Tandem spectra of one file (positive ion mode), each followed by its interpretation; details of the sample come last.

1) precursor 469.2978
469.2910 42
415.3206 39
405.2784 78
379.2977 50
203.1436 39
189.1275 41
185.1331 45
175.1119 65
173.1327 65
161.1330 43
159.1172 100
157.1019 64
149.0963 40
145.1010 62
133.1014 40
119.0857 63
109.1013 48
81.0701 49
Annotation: Ion formula C29H41O5+; adduct and structure open. Elutes at 283 s.
Peaks:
469.2910: C29H41O5+ precursor
405.2784: C28H37O2+
379.2977: C27H39O+
203.1436: C14H19O+
189.1275: C13H17O+
185.1331: C14H17+
175.1119: C12H15O+
173.1327: C13H17+
161.1330: C12H17+
159.1172: C12H15+
157.1019: C12H13+
149.0963: C10H13O+
145.1010: C11H13+
133.1014: C10H13+
119.0857: C9H11+
109.1013: C8H13+
81.0701: C6H9+

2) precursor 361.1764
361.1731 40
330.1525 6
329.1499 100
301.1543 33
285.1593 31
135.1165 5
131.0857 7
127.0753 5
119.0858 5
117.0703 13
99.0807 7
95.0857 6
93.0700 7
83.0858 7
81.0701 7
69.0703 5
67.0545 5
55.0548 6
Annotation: Ion formula C19H25N2O5+; adduct and structure open. Elutes at 287 s.
Peaks:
361.1731: C19H25N2O5+ precursor
329.1499: C18H21N2O4+
301.1543: C17H21N2O3+
285.1593: C17H21N2O2+
135.1165: C10H15+
131.0857: C10H11+
127.0753: C7H11O2+
119.0858: C9H11+
117.0703: C9H9+
99.0807: C6H11O+
95.0857: C7H11+
93.0700: C7H9+
83.0858: C6H11+
81.0701: C6H9+
69.0703: C5H9+
67.0545: C5H7+
55.0548: C4H7+

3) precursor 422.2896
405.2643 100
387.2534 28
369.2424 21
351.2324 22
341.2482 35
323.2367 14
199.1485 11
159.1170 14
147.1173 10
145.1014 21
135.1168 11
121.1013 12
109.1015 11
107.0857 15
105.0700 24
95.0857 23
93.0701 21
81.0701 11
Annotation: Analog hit: 12-Ketolithocholic acid | CC(CCC(=O)O)C1CCC2C3CCC4CC(O)CCC4(C)C3CC(=O)C12C | [M+NH4]+ | delta +13.9793 | +O -H2. Ion C24H40NO5+, neutral C24H36O5. Probably CH2 oxidized to a carbonyl; the site is not known. The formula is firmer than the structure. Elutes at 288 s.
Peaks:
405.2643: C24H37O5+
387.2534: C24H35O4+
369.2424: C24H33O3+
351.2324: C24H31O2+
323.2367: C23H31O+
199.1485: C15H19+
159.1170: C12H15+
147.1173: C11H15+
145.1014: C11H13+
135.1168: C10H15+
121.1013: C9H13+
109.1015: C8H13+
107.0857: C8H11+
105.0700: C8H9+
95.0857: C7H11+
93.0701: C7H9+
81.0701: C6H9+

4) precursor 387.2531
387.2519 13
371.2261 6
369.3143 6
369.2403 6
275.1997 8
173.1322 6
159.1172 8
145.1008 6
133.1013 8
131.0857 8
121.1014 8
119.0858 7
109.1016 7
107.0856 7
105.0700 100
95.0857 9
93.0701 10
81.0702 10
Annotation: Ion formula C24H35O4+; adduct and structure open. May be an in-source fragment of scan 3. Elutes at 291 s.
Peaks:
387.2519: C24H35O4+ precursor
275.1997: C18H27O2+
173.1322: C13H17+
159.1172: C12H15+
145.1008: C11H13+
133.1013: C10H13+
131.0857: C10H11+
121.1014: C9H13+
119.0858: C9H11+
109.1016: C8H13+
107.0856: C8H11+
105.0700: C8H9+
95.0857: C7H11+
93.0701: C7H9+
81.0702: C6H9+

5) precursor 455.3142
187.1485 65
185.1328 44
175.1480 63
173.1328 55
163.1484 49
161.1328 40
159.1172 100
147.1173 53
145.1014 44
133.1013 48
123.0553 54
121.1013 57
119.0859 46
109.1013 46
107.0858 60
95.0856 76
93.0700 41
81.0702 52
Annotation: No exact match. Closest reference: enoxolone, CC1(C(=O)O)CCC2(C)CCC3(C)C(=CC(=O)C4C5(C)CCC(O)C(C)(C)C5CCC43C)C2C1 ([M+H-H2O]+ 453.3363), shifted by +1.9793 (+O -CH2). That gives C29H43O4+. The link is tentative. Elutes at 292 s.
Peaks:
187.1485: C14H19+
185.1328: C14H17+
175.1480: C13H19+
173.1328: C13H17+
163.1484: C12H19+
161.1328: C12H17+
159.1172: C12H15+
147.1173: C11H15+
145.1014: C11H13+
133.1013: C10H13+
121.1013: C9H13+
119.0859: C9H11+
109.1013: C8H13+
107.0858: C8H11+
95.0856: C7H11+
93.0700: C7H9+
81.0702: C6H9+

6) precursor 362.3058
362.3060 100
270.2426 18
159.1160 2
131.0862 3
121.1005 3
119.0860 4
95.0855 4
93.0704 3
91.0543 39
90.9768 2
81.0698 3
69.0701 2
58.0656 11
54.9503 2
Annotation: Ion formula C23H40NO2+; adduct and structure open. Class: Benzene and substituted derivatives. Elutes at 300 s.
Peaks:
362.3060: C23H40NO2+ precursor
270.2426: C16H32NO2+
159.1160: C12H15+
131.0862: C10H11+
121.1005: C9H13+
119.0860: C9H11+
95.0855: C7H11+
93.0704: C7H9+
91.0543: C7H7+
81.0698: C6H9+
69.0701: C5H9+
58.0656: C3H8N+

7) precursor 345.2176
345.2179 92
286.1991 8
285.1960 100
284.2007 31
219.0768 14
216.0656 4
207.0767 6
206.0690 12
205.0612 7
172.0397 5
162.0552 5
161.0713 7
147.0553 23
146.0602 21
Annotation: Likely formula C20H28N2O3 ([M+H]+, ion C20H29N2O3+). Elutes at 304 s.
Peaks:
345.2179: C20H29N2O3+ precursor
285.1960: C18H25N2O+
284.2007: C19H26NO+
219.0768: C11H11N2O3+
216.0656: C12H10NO3+
207.0767: C10H11N2O3+
206.0690: C10H10N2O3+•
205.0612: C10H9N2O3+
172.0397: C10H6NO2+
162.0552: C9H8NO2+
161.0713: C9H9N2O+
147.0553: C8H7N2O+
146.0602: C9H8NO+

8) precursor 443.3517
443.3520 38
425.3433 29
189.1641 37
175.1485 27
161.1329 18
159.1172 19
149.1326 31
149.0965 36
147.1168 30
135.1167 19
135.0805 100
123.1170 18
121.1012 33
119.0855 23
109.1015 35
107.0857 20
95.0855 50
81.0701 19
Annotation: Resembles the [M+H]+ spectrum of Enoxolone (CC1(C(=O)O)CCC2(C)CCC3(C)C(=C2C1)CC(=O)C1C2(C)CCC(O)C(C)(C)C2CCC13C, m/z 471.3469); the precursor differs by -CO. So [M+H]+ of C29H46O3. The scaffold is a hypothesis. Elutes at 326 s.
Peaks:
443.3520: C29H47O3+ precursor
425.3433: C29H45O2+
189.1641: C14H21+
175.1485: C13H19+
161.1329: C12H17+
159.1172: C12H15+
149.1326: C11H17+
149.0965: C10H13O+
147.1168: C11H15+
135.1167: C10H15+
135.0805: C9H11O+
123.1170: C9H15+
121.1012: C9H13+
119.0855: C9H11+
109.1015: C8H13+
107.0857: C8H11+
95.0855: C7H11+
81.0701: C6H9+

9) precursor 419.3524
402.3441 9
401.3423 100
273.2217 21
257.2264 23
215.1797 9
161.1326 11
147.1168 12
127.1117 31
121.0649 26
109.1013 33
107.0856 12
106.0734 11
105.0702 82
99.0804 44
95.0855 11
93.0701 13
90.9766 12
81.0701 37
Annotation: Likely formula C27H46O3 ([M+H]+, ion C27H47O3+). Class: Steroids and steroid derivatives. Elutes at 328 s.
Structure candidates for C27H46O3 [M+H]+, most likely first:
0.06 CC1CCC(C(C)C2C(O)CC3C4CCC5CC(O)CCC5(C)C4CCC32C)OC1
0.05 20,22-dihydroxycholesterol, CC(C)CCC(O)C(C)(O)C1CCC2C3CC=C4CC(O)CCC4(C)C3CCC21C
0.04 CC(C(O)CCC(C)(C)O)C1CCC2C3CC=C4CC(O)CCC4(C)C3CCC12C
0.85 something else
Peaks:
401.3423: C27H45O2+
273.2217: C19H29O+
257.2264: C19H29+
215.1797: C16H23+
161.1326: C12H17+
147.1168: C11H15+
127.1117: C8H15O+
121.0649: C8H9O+
109.1013: C8H13+
107.0856: C8H11+
105.0702: C8H9+
99.0804: C6H11O+
95.0855: C7H11+
93.0701: C7H9+
81.0701: C6H9+

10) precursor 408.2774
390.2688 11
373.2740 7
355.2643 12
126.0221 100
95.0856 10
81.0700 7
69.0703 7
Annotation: Likely formula C20H41NO5S ([M+H]+, ion C20H42NO5S+). Class: Fatty Acyls. Elutes at 333 s.
Structure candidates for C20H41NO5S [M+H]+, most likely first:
0.10 CCCCCCC(O)CCCCCCCCCCC(=O)NCCS(=O)(=O)O (in silico)
0.90 something else
Peaks:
390.2688: C20H40NO4S+
126.0221: C2H8NO3S+
95.0856: C7H11+
81.0700: C6H9+
69.0703: C5H9+

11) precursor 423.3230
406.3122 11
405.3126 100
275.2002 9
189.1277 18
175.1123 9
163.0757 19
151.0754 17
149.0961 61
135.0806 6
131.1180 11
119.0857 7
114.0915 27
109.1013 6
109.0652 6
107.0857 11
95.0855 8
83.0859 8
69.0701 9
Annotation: Ion formula C24H43N2O4+; adduct and structure open. Elutes at 336 s.
Peaks:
405.3126: C24H41N2O3+
275.2002: C18H27O2+
189.1277: C13H17O+
175.1123: C12H15O+
163.0757: C10H11O2+
151.0754: C9H11O2+
149.0961: C10H13O+
135.0806: C9H11O+
131.1180: C6H15N2O+
119.0857: C9H11+
114.0915: C6H12NO+
109.1013: C8H13+
109.0652: C7H9O+
107.0857: C8H11+
95.0855: C7H11+
83.0859: C6H11+
69.0701: C5H9+

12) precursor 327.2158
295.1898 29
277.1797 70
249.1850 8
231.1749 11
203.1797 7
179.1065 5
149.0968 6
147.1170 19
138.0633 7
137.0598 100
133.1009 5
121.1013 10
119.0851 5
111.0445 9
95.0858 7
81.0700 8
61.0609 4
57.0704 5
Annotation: Likely formula C18H30O5 ([M+H]+, ion C18H31O5+). Elutes at 347 s.
Structure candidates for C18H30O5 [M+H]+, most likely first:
0.41 11-(2-methoxy-3,4-dimethyl-5-oxofuran-2-yl)undecanoic acid, COC1(CCCCCCCCCCC(=O)O)OC(=O)C(C)=C1C
0.11 COC(=O)CCCCCCCCCCC1(O)OC(=O)C(C)=C1C
0.48 something else
Peaks:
295.1898: C17H27O4+
277.1797: C17H25O3+
249.1850: C16H25O2+
231.1749: C16H23O+
203.1797: C15H23+
179.1065: C11H15O2+
149.0968: C10H13O+
147.1170: C11H15+
137.0598: C8H9O2+
133.1009: C10H13+
121.1013: C9H13+
119.0851: C9H11+
111.0445: C6H7O2+
95.0858: C7H11+
81.0700: C6H9+
57.0704: C4H9+

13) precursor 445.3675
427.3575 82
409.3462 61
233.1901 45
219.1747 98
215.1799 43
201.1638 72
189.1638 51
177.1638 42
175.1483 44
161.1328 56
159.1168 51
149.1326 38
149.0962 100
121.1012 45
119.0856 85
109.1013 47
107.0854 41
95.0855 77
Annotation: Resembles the [M+H-H2O]+ spectrum of Panaxadiol (CC1(C)CCCC(C)(C2CCC3(C)C2C(O)CC2C4(C)CCC(O)C(C)(C)C4CCC23C)O1, m/z 443.3884); the precursor differs by +O -CH2. That gives C29H49O3+. Treat the relationship as a lead only. Elutes at 349 s.
Peaks:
427.3575: C29H47O2+
409.3462: C29H45O+
219.1747: C15H23O+
215.1799: C16H23+
201.1638: C15H21+
189.1638: C14H21+
177.1638: C13H21+
175.1483: C13H19+
161.1328: C12H17+
159.1168: C12H15+
149.1326: C11H17+
149.0962: C10H13O+
121.1012: C9H13+
119.0856: C9H11+
109.1013: C8H13+
107.0854: C8H11+
95.0855: C7H11+

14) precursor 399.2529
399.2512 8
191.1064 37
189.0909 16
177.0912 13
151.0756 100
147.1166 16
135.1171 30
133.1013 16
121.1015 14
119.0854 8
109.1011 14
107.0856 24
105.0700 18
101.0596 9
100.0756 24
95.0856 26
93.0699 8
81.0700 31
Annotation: Ion formula C25H35O4+; adduct and structure open. Elutes at 366 s.
Peaks:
399.2512: C25H35O4+ precursor
191.1064: C12H15O2+
189.0909: C12H13O2+
177.0912: C11H13O2+
151.0756: C9H11O2+
147.1166: C11H15+
135.1171: C10H15+
133.1013: C10H13+
121.1015: C9H13+
119.0854: C9H11+
109.1011: C8H13+
107.0856: C8H11+
105.0700: C8H9+
101.0596: C5H9O2+
95.0856: C7H11+
93.0699: C7H9+
81.0700: C6H9+

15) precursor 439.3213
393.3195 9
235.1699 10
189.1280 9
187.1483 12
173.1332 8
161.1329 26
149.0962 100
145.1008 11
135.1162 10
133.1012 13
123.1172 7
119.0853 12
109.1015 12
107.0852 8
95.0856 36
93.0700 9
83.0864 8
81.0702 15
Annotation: Ion formula C29H43O3+; adduct and structure open. Class: Prenol lipids. Elutes at 370 s.
Peaks:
235.1699: C15H23O2+
189.1280: C13H17O+
187.1483: C14H19+
173.1332: C13H17+
161.1329: C12H17+
149.0962: C10H13O+
145.1008: C11H13+
135.1162: C10H15+
133.1012: C10H13+
123.1172: C9H15+
119.0853: C9H11+
109.1015: C8H13+
107.0852: C8H11+
95.0856: C7H11+
93.0700: C7H9+
83.0864: C6H11+
81.0702: C6H9+

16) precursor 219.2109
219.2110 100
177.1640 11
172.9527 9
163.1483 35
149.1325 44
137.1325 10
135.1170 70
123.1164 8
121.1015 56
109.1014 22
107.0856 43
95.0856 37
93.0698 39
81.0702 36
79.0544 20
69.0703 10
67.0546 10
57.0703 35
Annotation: Ion formula C16H27+; adduct and structure open. Elutes at 372 s.
Peaks:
219.2110: C16H27+ precursor
177.1640: C13H21+
163.1483: C12H19+
149.1325: C11H17+
137.1325: C10H17+
135.1170: C10H15+
123.1164: C9H15+
121.1015: C9H13+
109.1014: C8H13+
107.0856: C8H11+
95.0856: C7H11+
93.0698: C7H9+
81.0702: C6H9+
79.0544: C6H7+
69.0703: C5H9+
67.0546: C5H7+
57.0703: C4H9+

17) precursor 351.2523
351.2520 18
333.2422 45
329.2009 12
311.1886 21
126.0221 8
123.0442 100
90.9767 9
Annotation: Level 4: C21H35O4+. Elutes at 374 s.
Peaks:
351.2520: C21H35O4+ precursor
333.2422: C21H33O3+
123.0442: C7H7O2+

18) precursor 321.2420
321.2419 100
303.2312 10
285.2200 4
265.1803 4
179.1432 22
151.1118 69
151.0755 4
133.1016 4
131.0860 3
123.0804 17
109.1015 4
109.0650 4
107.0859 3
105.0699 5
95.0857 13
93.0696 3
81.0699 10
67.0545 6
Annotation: Ion formula C20H33O3+; adduct and structure open. Elutes at 382 s.
Peaks:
321.2419: C20H33O3+ precursor
303.2312: C20H31O2+
285.2200: C20H29O+
265.1803: C16H25O3+
179.1432: C12H19O+
151.1118: C10H15O+
151.0755: C9H11O2+
133.1016: C10H13+
131.0860: C10H11+
123.0804: C8H11O+
109.1015: C8H13+
109.0650: C7H9O+
107.0859: C8H11+
105.0699: C8H9+
95.0857: C7H11+
93.0696: C7H9+
81.0699: C6H9+
67.0545: C5H7+

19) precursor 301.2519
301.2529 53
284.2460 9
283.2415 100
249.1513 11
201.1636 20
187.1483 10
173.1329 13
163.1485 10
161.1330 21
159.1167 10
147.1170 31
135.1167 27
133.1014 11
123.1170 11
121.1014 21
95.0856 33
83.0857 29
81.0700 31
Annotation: Ion formula C21H33O+; adduct and structure open. Class: Steroids and steroid derivatives. Elutes at 388 s.
Peaks:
301.2529: C21H33O+ precursor
283.2415: C21H31+
201.1636: C15H21+
187.1483: C14H19+
173.1329: C13H17+
163.1485: C12H19+
161.1330: C12H17+
159.1167: C12H15+
147.1170: C11H15+
135.1167: C10H15+
133.1014: C10H13+
123.1170: C9H15+
121.1014: C9H13+
95.0856: C7H11+
83.0857: C6H11+
81.0700: C6H9+

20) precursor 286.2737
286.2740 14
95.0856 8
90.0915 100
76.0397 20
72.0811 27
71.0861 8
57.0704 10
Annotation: Best ion formula, uncertain: C17H36NO2+. Elutes at 392 s.
Peaks:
286.2740: C17H36NO2+ precursor
95.0856: C7H11+
90.0915: C4H12NO+
76.0397: C2H6NO2+
72.0811: C4H10N+
71.0861: C5H11+
57.0704: C4H9+
